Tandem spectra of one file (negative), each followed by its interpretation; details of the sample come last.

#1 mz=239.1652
57.034 (3491) C3H5O- (C11H18O2 lost)
59.014 (10000) C2H3O2- (C12H20O lost)
69.034 (280)
71.014 (1560) C3H3O2- (C11H20O lost)
85.030 (190)
85.066 (530) C5H9O- (C9H14O2 lost)
87.009 (620) C3H3O3- (C11H20 lost)
99.009 (260)
101.061 (620) C5H9O2- (C9H14O lost)
109.066 (520) C7H9O- (C7H14O2 lost)
111.082 (510) C7H11O- (C7H12O2 lost)
115.040 (980) C5H7O3- (C9H16 lost)
123.082 (620) C8H11O- (C6H12O2 lost)
135.081 (230)
139.040 (1220) C7H7O3- (C7H16 lost)
151.112 (200)
154.064 (2759) C8H10O3-•
161.046 (540)
167.144 (1630) C11H19O- (C3H4O2 lost)
179.056 (2590)
179.107 (530)
179.144 (260)
195.139 (8931) C12H19O2- (C2H4O lost)
195.176 (270)
196.143 (640)
221.154 (790) C14H21O2- (H2O lost)
223.028 (570)
239.165 (8140) C14H23O3- (precursor)
Annotation?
Likely formula C14H24O3 ([M-H]-, ion C14H23O3-). Energy setting: 27.5.

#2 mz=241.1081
57.034 (2020) C3H5O- (C9H12O4 lost)
59.014 (200)
71.050 (260)
81.071 (110)
83.050 (180)
85.066 (120)
111.082 (880) C7H11O- (C5H6O4 lost)
135.118 (150)
137.097 (900) C9H13O- (C3H4O4 lost)
139.076 (1300) C8H11O2- (C4H6O3 lost)
153.128 (240)
179.108 (160)
197.118 (10000) C11H17O3- (CO2 lost)
198.122 (490)
213.149 (430)
241.108 (5352) C12H17O5- (precursor)
Best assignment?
Likely formula C12H18O5 ([M-H]-, ion C12H17O5-). Energy setting: 27.5.

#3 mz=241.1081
57.034 (110)
59.014 (1290) C2H3O2- (C10H14O3 lost)
71.050 (100)
73.029 (120)
85.066 (10000) C5H9O- (C7H8O4 lost)
86.069 (140)
87.045 (280)
95.050 (160)
97.066 (260)
99.045 (4651) C5H7O2- (C7H10O3 lost)
109.066 (900) C7H9O- (C5H8O4 lost)
111.045 (290)
111.081 (290)
125.025 (140)
135.118 (200)
137.097 (330)
151.113 (100)
153.128 (1400) C10H17O- (C2O4 lost)
179.108 (1010) C11H15O2- (CH2O3 lost)
181.087 (120)
197.118 (5688) C11H17O3- (CO2 lost)
198.122 (270)
213.057 (120)
241.108 (3101) C12H17O5- (precursor)
What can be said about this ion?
Likely formula C12H18O5 ([M-H]-, ion C12H17O5-). Energy setting: 27.5.

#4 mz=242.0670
55.019 (710) C3H3O- (C7H9NO5 lost)
59.014 (880) C2H3O2- (C8H9NO4 lost)
70.046 (700)
82.030 (1840) C4H4NO- (C6H8O5 lost)
85.066 (1020) C5H9O- (C5H3NO5 lost)
97.030 (580) C5H5O2- (C5H7NO4 lost)
98.025 (660) C4H4NO2- (C6H8O4 lost)
100.040 (960) C4H6NO2- (C6H6O4 lost)
107.050 (3191) C7H7O- (C3H5NO5 lost)
110.025 (910) C5H4NO2- (C5H8O4 lost)
110.061 (740) C6H8NO- (C4H4O5 lost)
112.040 (1920) C5H6NO2- (C5H6O4 lost)
112.077 (7310) C6H10NO- (C4H2O5 lost)
124.040 (790) C6H6NO2- (C4H6O4 lost)
124.077 (1040) C7H10NO- (C3H2O5 lost)
126.092 (640) C7H12NO- (C3O5 lost)
136.077 (1870) C8H10NO- (C2H2O5 lost)
138.056 (1110) C7H8NO2- (C3H4O4 lost)
140.072 (3401) C7H10NO2- (C3H2O4 lost)
153.056 (490) C8H9O3- (C2H3NO3 lost)
154.087 (680) C8H12NO2- (C2O4 lost)
170.082 (1450) C8H12NO3- (C2O3 lost)
180.066 (580) C9H10NO3- (CH2O3 lost)
196.061 (3210) C9H10NO4- (CH2O2 lost)
198.077 (5151) C9H12NO4- (CO2 lost)
200.057 (1050) C8H10NO5- (C2H2O lost)
214.072 (1810) C9H12NO5- (CO lost)
242.067 (10000) C10H12NO6- (precursor)
Annotation?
The ion is C10H12NO6-. Energy setting: 27.5.

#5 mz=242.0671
59.014 (850) C2H3O2- (C8H9NO4 lost)
66.035 (1100) C4H4N- (C6H8O6 lost)
71.014 (760) C3H3O2- (C7H9NO4 lost)
82.030 (3931) C4H4NO- (C6H8O5 lost)
83.014 (700) C4H3O2- (C6H9NO4 lost)
85.066 (1090) C5H9O- (C5H3NO5 lost)
100.040 (870) C4H6NO2- (C6H6O4 lost)
107.050 (2839) C7H7O- (C3H5NO5 lost)
110.025 (7441) C5H4NO2- (C5H8O4 lost)
111.020 (1080)
112.041 (1790) C5H6NO2- (C5H6O4 lost)
112.077 (6982) C6H10NO- (C4H2O5 lost)
124.040 (710) C6H6NO2- (C4H6O4 lost)
124.077 (900) C7H10NO- (C3H2O5 lost)
128.035 (920) C5H6NO3- (C5H6O3 lost)
136.077 (1870) C8H10NO- (C2H2O5 lost)
137.061 (740) C8H9O2- (C2H3NO4 lost)
140.036 (950) C6H6NO3- (C4H6O3 lost)
140.072 (3091) C7H10NO2- (C3H2O4 lost)
152.036 (1140) C7H6NO3- (C3H6O3 lost)
153.030 (1000)
154.087 (760) C8H12NO2- (C2O4 lost)
170.082 (1610) C8H12NO3- (C2O3 lost)
196.062 (3269) C9H10NO4- (CH2O2 lost)
198.077 (4590) C9H12NO4- (CO2 lost)
200.056 (2930) C8H10NO5- (C2H2O lost)
214.073 (1390) C9H12NO5- (CO lost)
242.067 (10000) C10H12NO6- (precursor)
Identity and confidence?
The ion is C10H12NO6-. Energy setting: 27.5.

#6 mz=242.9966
59.014 (180)
65.040 (130)
79.957 (330)
107.050 (370)
109.030 (120)
117.035 (120)
119.050 (120)
135.045 (5898) C8H7O2- (CO4S lost)
136.049 (210)
145.029 (200)
161.025 (190)
163.040 (10000) C9H7O3- (SO3 lost)
164.043 (300)
183.103 (120)
225.114 (110)
242.996 (340) C9H7O6S- (precursor)
Which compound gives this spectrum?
Likely formula C9H8O6S ([M-H]-, ion C9H7O6S-). Likely class: Organic sulfuric acids and derivatives. Energy setting: 27.5.

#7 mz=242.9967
79.957 (2571)
80.917 (100)
91.055 (6270) C7H7- (C2O6S lost)
92.059 (210)
96.960 (1130) HO4S- (C9H6O2 lost)
135.045 (400) C8H7O2- (CO4S lost)
163.040 (10000) C9H7O3- (SO3 lost)
164.043 (460)
171.012 (1350) C7H7O3S- (C2O3 lost)
213.004 (100)
242.997 (1020) C9H7O6S- (precursor)
Best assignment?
Likely formula C9H8O6S ([M-H]-, ion C9H7O6S-). Energy setting: 27.5.
Candidates for C9H8O6S [M-H]-, with the chance of each: 3-phenyl-2-sulfooxyprop-2-enoic acid, O=C(O)C(=Cc1ccccc1)OS(=O)(=O)O (28%) | 2-oxo-3-phenyl-3-sulfopropanoic acid, O=C(O)C(=O)C(c1ccccc1)S(=O)(=O)O (6%) | O=C(O)C(=O)Cc1ccc(S(=O)(=O)O)cc1 (in silico) (4%) | something else (62%)

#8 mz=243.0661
69.035 (2749) C4H5O- (C10H6O3 lost)
79.019 (2271) C5H3O- (C9H8O3 lost)
81.035 (120)
85.030 (140)
95.014 (600) C5H3O2- (C9H8O2 lost)
97.030 (1510) C5H5O2- (C9H6O2 lost)
107.014 (2600)
108.022 (6201) C6H4O2-•
109.030 (360)
121.030 (190)
123.009 (700)
125.024 (2000) C6H5O3- (C8H6O lost)
135.009 (6890)
136.012 (230)
137.024 (410) C7H5O3- (C7H6O lost)
151.004 (160)
152.011 (10000) C7H4O4-•
153.015 (280)
197.061 (470) C13H9O2- (CH2O2 lost)
243.066 (1200) C14H11O4- (precursor)
Identity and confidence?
Likely formula C14H12O4 ([M-H]-, ion C14H11O4-). Likely class: Benzene and substituted derivatives. Energy setting: 27.5.
Candidates for C14H12O4 [M-H]-, with the chance of each: Benzyl 2,5-dihydroxybenzoate, O=C(OCc1ccccc1)c1cc(O)ccc1O (49%) | 1-(2,5-dihydroxyphenyl)-2-hydroxy-2-phenylethanone, O=C(c1cc(O)ccc1O)C(O)c1ccccc1 (5%) | something else (46%)

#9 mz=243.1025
59.014 (360)
61.988 (950)
79.055 (390)
91.055 (380)
93.035 (290)
95.050 (460) C6H7O- (C9H8O2 lost)
105.071 (2480) C8H9- (C7H6O3 lost)
107.050 (560) C7H7O- (C8H8O2 lost)
132.058 (1020) C9H8O-•
143.087 (430) C11H11- (C4H4O3 lost)
147.082 (400) C10H11O- (C5H4O2 lost)
155.087 (440) C12H11- (C3H4O3 lost)
157.066 (560) C11H9O- (C4H6O2 lost)
157.102 (910) C12H13- (C3H2O3 lost)
163.040 (340)
169.066 (310)
171.082 (3850) C12H11O- (C3H4O2 lost)
171.118 (320)
173.061 (430) C11H9O2- (C4H6O lost)
181.102 (1000) C14H13- (CH2O3 lost)
183.082 (2170) C13H11O- (C2H4O2 lost)
184.089 (1320) C13H12O-•
197.097 (1460) C14H13O- (CH2O2 lost)
199.076 (730) C13H11O2- (C2H4O lost)
199.113 (10000) C14H15O- (CO2 lost)
200.117 (460)
225.092 (420) C15H13O2- (H2O lost)
243.102 (2350) C15H15O3- (precursor)
What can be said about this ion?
The ion is C15H15O3-. Energy setting: 27.5.

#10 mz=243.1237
57.034 (290) C3H5O- (C9H14O4 lost)
58.043 (130)
59.014 (7109) C2H3O2- (C10H16O3 lost)
69.034 (170)
73.029 (380) C3H5O2- (C9H14O3 lost)
74.097 (130)
79.957 (180)
95.050 (170)
99.009 (220)
107.050 (200)
135.045 (1550)
137.097 (160)
139.113 (4441) C9H15O- (C3H4O4 lost)
140.117 (190)
163.040 (3069) C9H7O3- (C3H12O2 lost)
163.113 (430) C11H15O- (CH4O4 lost)
165.092 (280)
181.124 (2949) C11H17O2- (CH2O3 lost)
183.103 (6421) C10H15O3- (C2H4O2 lost)
184.106 (270)
199.134 (3069) C11H19O3- (CO2 lost)
200.137 (260)
207.102 (610) C12H15O3- (2 H2O lost)
225.113 (3210) C12H17O4- (H2O lost)
243.124 (10000) C12H19O5- (precursor)
Annotation?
The ion is C12H19O5-. Energy setting: 27.5.

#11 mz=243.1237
57.034 (1340) C3H5O- (C9H14O4 lost)
59.014 (330) C2H3O2- (C10H16O3 lost)
71.014 (320) C3H3O2- (C9H16O3 lost)
71.050 (360) C4H7O- (C8H12O4 lost)
73.029 (600) C3H5O2- (C9H14O3 lost)
79.957 (530)
83.050 (330) C5H7O- (C7H12O4 lost)
85.030 (1360) C4H5O2- (C8H14O3 lost)
87.045 (7070) C4H7O2- (C8H12O3 lost)
91.055 (510) C7H7- (C5H12O5 lost)
95.976 (660)
98.001 (2549) C4H2O3-•
99.009 (900) C4H3O3- (C8H16O2 lost)
109.066 (560) C7H9O- (C5H10O4 lost)
111.082 (7178) C7H11O- (C5H8O4 lost)
123.082 (410) C8H11O- (C4H8O4 lost)
137.097 (1810) C9H13O- (C3H6O4 lost)
139.077 (670) C8H11O2- (C4H8O3 lost)
141.092 (1400) C8H13O2- (C4H6O3 lost)
147.045 (440) C9H7O2- (C3H12O3 lost)
163.040 (1030) C9H7O3- (C3H12O2 lost)
163.113 (1550) C11H15O- (CH4O4 lost)
164.072 (880)
181.123 (1790) C11H17O2- (CH2O3 lost)
199.098 (390) C10H15O4- (C2H4O lost)
199.134 (1600) C11H19O3- (CO2 lost)
225.114 (360) C12H17O4- (H2O lost)
243.124 (10000) C12H19O5- (precursor)
Identity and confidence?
Likely formula C12H20O5 ([M-H]-, ion C12H19O5-). Energy setting: 27.5.

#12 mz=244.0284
63.962 (130)
64.970 (640) HO2S- (C9H9NO3 lost)
72.009 (1250) C2H2NO2- (C7H8O3S lost)
79.957 (3030)
80.965 (1490) HO3S- (C9H9NO2 lost)
91.056 (140)
95.976 (6758)
96.960 (1990) HO4S- (C9H9NO lost)
103.055 (270)
118.066 (3220) C8H8N- (CH2O5S lost)
119.069 (120)
147.045 (4500) C9H7O2- (H3NO3S lost)
148.049 (140)
164.072 (10000) C9H10NO2- (SO3 lost)
165.055 (230)
165.075 (300)
182.028 (110)
198.023 (280)
226.018 (460) C9H8NO4S- (H2O lost)
244.028 (8560) C9H10NO5S- (precursor)
Annotation?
The ion is C9H10NO5S-. Likely class: Carboxylic acids and derivatives. Energy setting: 27.5.

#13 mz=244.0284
64.970 (720) HO2S- (C9H9NO3 lost)
72.009 (1450) C2H2NO2- (C7H8O3S lost)
79.957 (3059)
80.965 (1770) HO3S- (C9H9NO2 lost)
91.055 (120)
95.976 (6738)
96.960 (2090) HO4S- (C9H9NO lost)
103.055 (250)
117.035 (260)
118.066 (3201) C8H8N- (CH2O5S lost)
119.050 (120)
147.045 (5049) C9H7O2- (H3NO3S lost)
148.048 (190)
162.056 (140)
164.072 (10000) C9H10NO2- (SO3 lost)
165.056 (260)
165.075 (370)
198.023 (230)
226.019 (420) C9H8NO4S- (H2O lost)
244.028 (9810) C9H10NO5S- (precursor)
What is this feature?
Likely formula C9H11NO5S ([M-H]-, ion C9H10NO5S-). Likely class: Carboxylic acids and derivatives. Energy setting: 27.5.
Candidates for C9H11NO5S [M-H]-, with the chance of each: 3-phenyl-2-(sulfoamino)propanoic acid, O=C(O)C(Cc1ccccc1)NS(=O)(=O)O (in silico) (20%) | something else (80%)

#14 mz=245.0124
68.998 (100)
72.993 (170)
96.960 (10000) HO4S- (C9H8O2 lost)
119.050 (220)
147.045 (1100) C9H7O2- (H2O4S lost)
165.056 (1470) C9H9O3- (SO3 lost)
245.012 (1680) C9H9O6S- (precursor)
Best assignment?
Likely formula C9H10O6S ([M-H]-, ion C9H9O6S-). Energy setting: 27.5.

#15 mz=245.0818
57.034 (1470) C3H5O- (C11H8O3 lost)
69.035 (1610) C4H5O- (C10H8O3 lost)
91.055 (1180) C7H7- (C7H6O4 lost)
97.029 (2290) C5H5O2- (C9H8O2 lost)
119.050 (1210) C8H7O- (C6H6O3 lost)
133.066 (2800) C9H9O- (C5H4O3 lost)
135.045 (990) C8H7O2- (C6H6O2 lost)
143.050 (3291) C10H7O- (C4H6O3 lost)
144.058 (3770) C10H8O-•
147.045 (2871) C9H7O2- (C5H6O2 lost)
157.066 (3860) C11H9O- (C3H4O3 lost)
159.045 (2469) C10H7O2- (C4H6O2 lost)
159.082 (10000) C11H11O- (C3H2O3 lost)
161.061 (1170) C10H9O2- (C4H4O2 lost)
171.045 (1360) C11H7O2- (C3H6O2 lost)
173.097 (1050) C12H13O- (C2O3 lost)
175.076 (4341) C11H11O2- (C3H2O2 lost)
183.081 (3340) C13H11O- (CH2O3 lost)
185.061 (1720) C12H9O2- (C2H4O2 lost)
186.068 (3000) C12H10O2-•
199.076 (1020) C13H11O2- (CH2O2 lost)
201.056 (1530) C12H9O3- (C2H4O lost)
201.092 (6479) C13H13O2- (CO2 lost)
203.071 (1750) C12H11O3- (C2H2O lost)
217.087 (1150) C13H13O3- (CO lost)
227.071 (1660) C14H11O3- (H2O lost)
230.058 (960)
245.082 (8091) C14H13O4- (precursor)
What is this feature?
The ion is C14H13O4-. Energy setting: 27.5.

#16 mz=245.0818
57.034 (930) C3H5O- (C11H8O3 lost)
67.019 (1120) C4H3O- (C10H10O3 lost)
69.034 (790) C4H5O- (C10H8O3 lost)
79.055 (750) C6H7- (C8H6O4 lost)
91.055 (1020) C7H7- (C7H6O4 lost)
119.050 (660) C8H7O- (C6H6O3 lost)
131.050 (760) C9H7O- (C5H6O3 lost)
131.087 (620) C10H11- (C4H2O4 lost)
133.066 (2810) C9H9O- (C5H4O3 lost)
143.050 (2959) C10H7O- (C4H6O3 lost)
144.058 (3311) C10H8O-•
147.045 (1000) C9H7O2- (C5H6O2 lost)
157.066 (3479) C11H9O- (C3H4O3 lost)
159.045 (1710) C10H7O2- (C4H6O2 lost)
159.081 (10000) C11H11O- (C3H2O3 lost)
161.061 (1120) C10H9O2- (C4H4O2 lost)
171.045 (1080) C11H7O2- (C3H6O2 lost)
173.060 (660) C11H9O2- (C3H4O2 lost)
173.097 (750) C12H13O- (C2O3 lost)
175.076 (3740) C11H11O2- (C3H2O2 lost)
183.081 (3369) C13H11O- (CH2O3 lost)
185.061 (1890) C12H9O2- (C2H4O2 lost)
186.069 (2419) C12H10O2-•
201.056 (1320) C12H9O3- (C2H4O lost)
201.092 (4729) C13H13O2- (CO2 lost)
203.071 (1680) C12H11O3- (C2H2O lost)
227.071 (1030)
245.082 (3931) C14H13O4- (precursor)
What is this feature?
The ion is C14H13O4-. Energy setting: 27.5.

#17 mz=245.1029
58.006 (810)
59.014 (2080) C2H3O2- (C9H14O4 lost)
71.014 (1360) C3H3O2- (C8H14O4 lost)
72.022 (380)
72.993 (310)
87.009 (1170) C3H3O3- (C8H14O3 lost)
89.024 (840) C3H5O3- (C8H12O3 lost)
95.050 (420) C6H7O- (C5H10O5 lost)
96.960 (1610)
97.066 (1670) C6H9O- (C5H8O5 lost)
99.081 (1200) C6H11O- (C5H6O5 lost)
101.024 (280)
105.019 (260)
109.066 (370)
125.061 (480) C7H9O2- (C4H8O4 lost)
127.077 (10000) C7H11O2- (C4H6O4 lost)
128.080 (250)
129.020 (320)
129.092 (550) C7H13O2- (C4H4O4 lost)
137.061 (810) C8H9O2- (C3H8O4 lost)
139.077 (620) C8H11O2- (C3H6O4 lost)
147.030 (340)
155.071 (4500) C8H11O3- (C3H6O3 lost)
157.087 (440) C8H13O3- (C3H4O3 lost)
165.056 (260)
167.071 (300)
185.082 (690) C9H13O4- (C2H4O2 lost)
245.102 (840) C11H17O6- (precursor)
Identity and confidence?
Likely formula C11H18O6 ([M-H]-, ion C11H17O6-). Energy setting: 27.5.

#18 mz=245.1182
61.988 (150)
83.050 (140) C5H7O- (C10H10O2 lost)
109.029 (200) C6H5O2- (C9H12O lost)
122.037 (380) C7H6O2-•
131.050 (570) C9H7O- (C6H10O2 lost)
135.045 (340) C8H7O2- (C7H10O lost)
136.053 (740) C8H8O2-•
146.037 (410) C9H6O2-•
147.045 (1670) C9H7O2- (C6H10O lost)
148.052 (210)
149.061 (290) C9H9O2- (C6H8O lost)
159.045 (140) C10H7O2- (C5H10O lost)
160.053 (280) C10H8O2-•
161.060 (200) C10H9O2- (C5H8O lost)
163.040 (550) C9H7O3- (C6H10 lost)
173.061 (380) C11H9O2- (C4H8O lost)
175.077 (240) C11H11O2- (C4H6O lost)
185.061 (740) C12H9O2- (C3H8O lost)
187.076 (220) C12H11O2- (C3H6O lost)
189.091 (240)
201.092 (140) C13H13O2- (C2H4O lost)
212.084 (330) C14H12O2-•
213.092 (170) C14H13O2- (CH4O lost)
215.108 (360) C14H15O2- (CH2O lost)
226.099 (220)
227.108 (920) C15H15O2- (H2O lost)
243.102 (1090)
245.118 (10000) C15H17O3- (precursor)
What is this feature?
The ion is C15H17O3-. Energy setting: 27.5.

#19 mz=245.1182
61.988 (590)
111.045 (4551) C6H7O2- (C9H10O lost)
121.066 (910) C8H9O- (C7H8O2 lost)
135.045 (290)
135.082 (1110) C9H11O- (C6H6O2 lost)
147.046 (290)
147.081 (1190) C10H11O- (C5H6O2 lost)
149.061 (490) C9H9O2- (C6H8O lost)
157.066 (680) C11H9O- (C4H8O2 lost)
159.081 (620) C11H11O- (C4H6O2 lost)
161.061 (470) C10H9O2- (C5H8O lost)
171.081 (940) C12H11O- (C3H6O2 lost)
173.061 (440) C11H9O2- (C4H8O lost)
173.134 (510) C13H17- (C2O3 lost)
174.069 (440)
175.076 (300)
185.097 (1680) C13H13O- (C2H4O2 lost)
186.105 (400)
187.077 (590) C12H11O2- (C3H6O lost)
199.076 (500) C13H11O2- (C2H6O lost)
199.113 (2190) C14H15O- (CH2O2 lost)
201.093 (550) C13H13O2- (C2H4O lost)
201.128 (9458) C14H17O- (CO2 lost)
202.132 (600)
217.087 (310)
217.123 (2090) C14H17O2- (CO lost)
227.107 (310)
245.118 (10000) C15H17O3- (precursor)
Annotation?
The ion is C15H17O3-. Energy setting: 27.5.

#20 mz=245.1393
57.034 (160)
59.014 (4341) C2H3O2- (C10H18O3 lost)
71.050 (310)
127.113 (490) C8H15O- (C4H6O4 lost)
139.113 (160)
155.108 (260)
157.123 (2111) C9H17O2- (C3H4O3 lost)
185.118 (1360) C10H17O3- (C2H4O2 lost)
203.129 (10000) C10H19O4- (C2H2O lost)
204.132 (470)
245.140 (530) C12H21O5- (precursor)
Identity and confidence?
The ion is C12H21O5-. Energy setting: 27.5.

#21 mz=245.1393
59.014 (4360) C2H3O2- (C10H18O3 lost)
127.113 (480) C8H15O- (C4H6O4 lost)
139.113 (200)
155.108 (220)
157.123 (2030) C9H17O2- (C3H4O3 lost)
185.118 (1560) C10H17O3- (C2H4O2 lost)
203.129 (10000) C10H19O4- (C2H2O lost)
204.132 (420)
245.140 (310) C12H21O5- (precursor)
Which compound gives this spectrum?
The ion is C12H21O5-. Energy setting: 27.5.

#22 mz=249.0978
59.014 (3650) C2H3O2- (C8H14O5 lost)
61.988 (100)
71.057 (100)
73.030 (210)
96.960 (160)
117.056 (10000) C5H9O3- (C5H8O4 lost)
118.059 (220)
161.064 (110)
204.042 (100)
249.098 (290) C10H17O7- (precursor)
Identity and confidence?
Formula C10H18O7 ([M-H]-), rings plus double bonds: 2. No structure assigned. Energy setting: 27.5.

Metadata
Species named by the depositors: Helianthus annuus
Mass spectrometer: Q Exactive
Data set: Reference metabolome of Helianthus annuus, several tissues, redundant spectra removed
